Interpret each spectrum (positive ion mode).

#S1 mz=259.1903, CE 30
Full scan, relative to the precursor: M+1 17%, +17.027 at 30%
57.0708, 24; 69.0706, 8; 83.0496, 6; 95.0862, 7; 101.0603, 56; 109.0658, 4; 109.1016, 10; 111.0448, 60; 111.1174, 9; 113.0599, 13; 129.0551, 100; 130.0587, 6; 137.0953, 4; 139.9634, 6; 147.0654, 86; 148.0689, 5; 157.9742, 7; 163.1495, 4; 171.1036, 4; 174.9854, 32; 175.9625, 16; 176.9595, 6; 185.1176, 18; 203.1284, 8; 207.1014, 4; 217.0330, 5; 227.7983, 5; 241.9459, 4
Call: Ion C14H27O4+, likely [M+H]+ of C14H26O4; structure open. RT = 2155 s.
Candidates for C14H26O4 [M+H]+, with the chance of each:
Diisobutyl adipate, CC(C)COC(=O)CCCCC(=O)OCC(C)C, p=0.49
dibutyladipate, CCCCOC(=O)CCCCC(=O)OCCCC, p=0.13
other, p=0.38
Peak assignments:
m/z 57.0708 C4H9+
m/z 69.0706 C5H9+
m/z 83.0496 C5H7O+
m/z 95.0862 C7H11+
m/z 101.0603 C5H9O2+
m/z 109.0658 C7H9O+
m/z 109.1016 C8H13+
m/z 111.0448 C6H7O2+
m/z 111.1174 C8H15+
m/z 113.0599 C6H9O2+
m/z 129.0551 C6H9O3+
m/z 147.0654 C6H11O4+
m/z 163.1495 C12H19+ loss of C2H8O4
m/z 185.1176 C10H17O3+ loss of C4H10O
m/z 203.1284 C10H19O4+ loss of C4H8

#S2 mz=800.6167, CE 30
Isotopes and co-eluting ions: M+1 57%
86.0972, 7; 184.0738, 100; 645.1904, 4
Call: The ion is C45H87NO8P+. RT = 2155 s.
Peak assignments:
m/z 86.0972 C5H12N+
m/z 184.0738 C5H15NO4P+

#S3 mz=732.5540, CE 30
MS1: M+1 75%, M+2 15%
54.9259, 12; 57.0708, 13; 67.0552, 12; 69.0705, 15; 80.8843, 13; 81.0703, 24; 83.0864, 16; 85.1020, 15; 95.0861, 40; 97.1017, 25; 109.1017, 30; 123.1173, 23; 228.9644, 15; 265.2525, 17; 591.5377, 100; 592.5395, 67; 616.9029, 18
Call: Lipid: PE 35:1 (C40H78NO8P, [M+H]+). RT = 2159 s.
Peak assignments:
m/z 57.0708 C4H9+
m/z 67.0552 C5H7+
m/z 69.0705 C5H9+
m/z 81.0703 C6H9+
m/z 83.0864 C6H11+
m/z 85.1020 C6H13+
m/z 95.0861 C7H11+
m/z 97.1017 C7H13+
m/z 109.1017 C8H13+
m/z 123.1173 C9H15+
m/z 265.2525 C18H33O+
m/z 591.5377 C38H71O4+

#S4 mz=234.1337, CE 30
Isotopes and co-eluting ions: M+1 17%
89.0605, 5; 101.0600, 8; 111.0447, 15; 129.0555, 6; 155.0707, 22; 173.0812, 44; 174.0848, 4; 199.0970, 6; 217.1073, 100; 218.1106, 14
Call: The ion is C10H20NO5+. RT = 2159 s.
Peak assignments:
m/z 89.0605 C4H9O2+
m/z 101.0600 C5H9O2+
m/z 111.0447 C6H7O2+
m/z 129.0555 C6H9O3+
m/z 155.0707 C8H11O3+ loss of C2H9NO2
m/z 173.0812 C8H13O4+ loss of C2H7NO
m/z 199.0970 C10H15O4+ loss of H2O + NH3
m/z 217.1073 C10H17O5+ loss of NH3

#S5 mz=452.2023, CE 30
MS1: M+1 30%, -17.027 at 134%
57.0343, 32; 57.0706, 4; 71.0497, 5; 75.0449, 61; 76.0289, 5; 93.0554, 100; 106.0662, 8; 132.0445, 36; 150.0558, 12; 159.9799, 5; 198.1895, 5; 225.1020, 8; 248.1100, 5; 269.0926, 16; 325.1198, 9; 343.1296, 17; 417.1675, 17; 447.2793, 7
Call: Ion C21H30N3O8+, likely [M+NH4]+ of C21H26N2O8; structure open. RT = 2164 s.
Candidates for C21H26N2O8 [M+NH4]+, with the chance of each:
O=C(Nc1ccc(Cc2ccc(NC(=O)OCC(O)CO)cc2)cc1)OCC(O)CO (in silico), p=0.21
O=C(Nc1ccc(Cc2ccc(NC(=O)OC(CO)CO)cc2)cc1)OC(CO)CO, p=0.06
other, p=0.73
Peak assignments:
m/z 57.0343 C3H5O+
m/z 57.0706 C4H9+
m/z 71.0497 C4H7O+
m/z 75.0449 C3H7O2+
m/z 93.0554 C3H9O3+
m/z 106.0662 C7H8N+
m/z 132.0445 C8H6NO+
m/z 150.0558 C8H8NO2+
m/z 225.1020 C14H13N2O+
m/z 325.1198 C18H17N2O4+
m/z 343.1296 C18H19N2O5+
m/z 417.1675 C21H25N2O7+ loss of H2O + NH3

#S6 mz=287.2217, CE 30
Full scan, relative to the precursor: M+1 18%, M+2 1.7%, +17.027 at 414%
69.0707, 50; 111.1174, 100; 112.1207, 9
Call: [M+H]+, C16H30O4, CC(C)C(=O)OCC(C)(C)C(OC(=O)C(C)C)C(C)C, 2,2,4-Trimethyl-1,3-pentadienol diisobutyrate [level 2]. RT = 2171 s.
Peak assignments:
m/z 69.0707 C5H9+
m/z 111.1174 C8H15+

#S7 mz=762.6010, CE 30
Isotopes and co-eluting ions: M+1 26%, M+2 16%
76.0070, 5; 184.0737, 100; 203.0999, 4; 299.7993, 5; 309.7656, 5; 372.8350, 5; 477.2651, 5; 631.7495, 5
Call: Lipid: PC 34:0 (C42H84NO8P, [M+H]+). Sum composition; the individual chains are not resolved. RT = 2171 s.
Peak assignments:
m/z 184.0737 C5H15NO4P+

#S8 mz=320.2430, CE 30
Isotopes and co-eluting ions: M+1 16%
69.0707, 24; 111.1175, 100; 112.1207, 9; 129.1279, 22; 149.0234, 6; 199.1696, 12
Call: Ion C16H34NO5+, likely [M+NH4]+ of C16H30O5; structure open. RT = 2171 s.
Peak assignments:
m/z 69.0707 C5H9+
m/z 111.1175 C8H15+
m/z 129.1279 C8H17O+
m/z 199.1696 C12H23O2+

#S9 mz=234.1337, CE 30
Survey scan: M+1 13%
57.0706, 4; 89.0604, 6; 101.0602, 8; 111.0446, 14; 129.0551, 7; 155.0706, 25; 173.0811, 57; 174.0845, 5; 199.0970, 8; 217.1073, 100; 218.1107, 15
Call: The ion is C10H20NO5+. RT = 2176 s.
Peak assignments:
m/z 57.0706 C4H9+
m/z 89.0604 C4H9O2+
m/z 101.0602 C5H9O2+
m/z 111.0446 C6H7O2+
m/z 129.0551 C6H9O3+
m/z 155.0706 C8H11O3+ loss of C2H9NO2
m/z 173.0811 C8H13O4+ loss of C2H7NO
m/z 199.0970 C10H15O4+ loss of H2O + NH3
m/z 217.1073 C10H17O5+ loss of NH3

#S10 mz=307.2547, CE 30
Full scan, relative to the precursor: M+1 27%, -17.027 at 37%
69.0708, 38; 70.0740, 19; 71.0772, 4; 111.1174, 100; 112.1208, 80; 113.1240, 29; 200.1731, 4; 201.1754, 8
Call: No annotation. RT = 2176 s

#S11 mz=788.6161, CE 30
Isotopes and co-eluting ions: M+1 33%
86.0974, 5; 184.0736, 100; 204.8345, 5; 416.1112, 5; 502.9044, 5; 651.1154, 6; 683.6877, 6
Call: PC 36:1, C44H86NO8P, [M+H]+; phosphatidylcholine by its class-specific fragments. RT = 2178 s.
Peak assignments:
m/z 86.0974 C5H12N+
m/z 184.0736 C5H15NO4P+

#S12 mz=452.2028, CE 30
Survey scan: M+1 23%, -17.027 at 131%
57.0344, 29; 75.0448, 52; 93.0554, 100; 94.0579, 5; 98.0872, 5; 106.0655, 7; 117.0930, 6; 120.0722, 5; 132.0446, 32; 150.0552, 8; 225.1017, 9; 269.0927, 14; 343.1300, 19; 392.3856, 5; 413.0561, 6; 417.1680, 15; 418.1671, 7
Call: Ion C21H30N3O8+, likely [M+NH4]+ of C21H26N2O8; structure open. RT = 2180 s.
Candidates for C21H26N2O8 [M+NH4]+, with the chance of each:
O=C(Nc1ccc(Cc2ccc(NC(=O)OCC(O)CO)cc2)cc1)OCC(O)CO (in silico), p=0.21
O=C(Nc1ccc(Cc2ccc(NC(=O)OC(CO)CO)cc2)cc1)OC(CO)CO, p=0.06
other, p=0.73
Peak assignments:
m/z 57.0344 C3H5O+
m/z 75.0448 C3H7O2+
m/z 93.0554 C3H9O3+
m/z 106.0655 C7H8N+
m/z 132.0446 C8H6NO+
m/z 150.0552 C8H8NO2+
m/z 343.1300 C18H19N2O5+
m/z 417.1680 C21H25N2O7+ loss of H2O + NH3

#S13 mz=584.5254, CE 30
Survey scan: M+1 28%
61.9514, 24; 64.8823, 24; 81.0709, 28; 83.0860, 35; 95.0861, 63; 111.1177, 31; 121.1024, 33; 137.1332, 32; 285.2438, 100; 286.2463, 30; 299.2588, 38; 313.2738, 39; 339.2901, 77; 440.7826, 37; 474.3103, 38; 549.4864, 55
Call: Fragments are those of a diacylglycerol. Mass fits DG 32:1, C35H66O5, as [M+NH4]+. RT = 2181 s.
Peak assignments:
m/z 81.0709 C6H9+
m/z 83.0860 C6H11+
m/z 95.0861 C7H11+
m/z 111.1177 C8H15+
m/z 121.1024 C9H13+
m/z 137.1332 C10H17+
m/z 285.2438 C17H33O3+
m/z 299.2588 C18H35O3+
m/z 313.2738 C19H37O3+
m/z 339.2901 C21H39O3+

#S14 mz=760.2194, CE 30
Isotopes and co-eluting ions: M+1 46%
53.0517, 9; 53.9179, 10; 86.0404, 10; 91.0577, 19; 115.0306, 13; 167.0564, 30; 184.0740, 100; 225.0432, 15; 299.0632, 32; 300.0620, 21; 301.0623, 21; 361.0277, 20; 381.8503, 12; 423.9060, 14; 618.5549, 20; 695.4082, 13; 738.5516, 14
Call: No annotation. RT = 2183 s

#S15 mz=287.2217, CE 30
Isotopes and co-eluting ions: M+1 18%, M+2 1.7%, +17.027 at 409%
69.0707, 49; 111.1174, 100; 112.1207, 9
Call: [M+H]+ of C16H30O4: 2,2,4-Trimethyl-1,3-pentadienol diisobutyrate, CC(C)C(=O)OCC(C)(C)C(OC(=O)C(C)C)C(C)C. RT = 2188 s.
Candidates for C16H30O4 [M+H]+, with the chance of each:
2,2,4-Trimethyl-1,3-pentadienol diisobutyrate, CC(C)C(=O)OCC(C)(C)C(OC(=O)C(C)C)C(C)C, p=0.93
other, p=0.07
Peak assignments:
m/z 69.0707 C5H9+
m/z 111.1174 C8H15+

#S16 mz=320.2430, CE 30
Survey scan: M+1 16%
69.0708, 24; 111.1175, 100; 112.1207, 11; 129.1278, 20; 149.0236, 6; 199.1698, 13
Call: Ion C16H34NO5+, likely [M+NH4]+ of C16H30O5; structure open. RT = 2188 s.
Peak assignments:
m/z 69.0708 C5H9+
m/z 111.1175 C8H15+
m/z 129.1278 C8H17O+
m/z 199.1698 C12H23O2+

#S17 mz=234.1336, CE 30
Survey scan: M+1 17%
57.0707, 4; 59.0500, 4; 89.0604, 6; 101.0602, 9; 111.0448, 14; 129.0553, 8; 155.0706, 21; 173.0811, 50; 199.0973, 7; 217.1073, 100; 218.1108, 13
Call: The ion is C10H20NO5+. RT = 2193 s.
Peak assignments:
m/z 57.0707 C4H9+
m/z 59.0500 C3H7O+
m/z 89.0604 C4H9O2+
m/z 101.0602 C5H9O2+
m/z 111.0448 C6H7O2+
m/z 129.0553 C6H9O3+
m/z 155.0706 C8H11O3+ loss of C2H9NO2
m/z 173.0811 C8H13O4+ loss of C2H7NO
m/z 199.0973 C10H15O4+ loss of H2O + NH3
m/z 217.1073 C10H17O5+ loss of NH3

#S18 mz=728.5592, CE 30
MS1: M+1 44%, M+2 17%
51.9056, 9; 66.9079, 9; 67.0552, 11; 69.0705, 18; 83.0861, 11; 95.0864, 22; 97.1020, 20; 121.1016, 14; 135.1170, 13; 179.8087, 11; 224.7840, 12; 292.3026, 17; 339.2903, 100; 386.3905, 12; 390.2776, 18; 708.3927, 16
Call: The ion is C41H79NO7P+. RT = 2194 s.
Peak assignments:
m/z 67.0552 C5H7+
m/z 69.0705 C5H9+
m/z 83.0861 C6H11+
m/z 95.0864 C7H11+
m/z 97.1020 C7H13+
m/z 121.1016 C9H13+
m/z 135.1170 C10H15+
m/z 339.2903 C21H39O3+
m/z 390.2776 C20H41NO4P+

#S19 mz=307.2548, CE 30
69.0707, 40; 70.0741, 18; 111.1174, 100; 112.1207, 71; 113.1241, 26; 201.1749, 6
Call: Not annotated. RT = 2194 s

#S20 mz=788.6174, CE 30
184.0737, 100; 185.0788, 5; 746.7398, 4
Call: Lipid: PC 36:1 (C44H86NO8P, [M+H]+). RT = 2195 s.
Peak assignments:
m/z 184.0737 C5H15NO4P+

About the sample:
Study organism: Reticulitermes speratus
Mass spectrometer: Q Exactive
Sample metadata: tissue: King food; isolate: KF_MT552; organism: Reticulitermes speratus
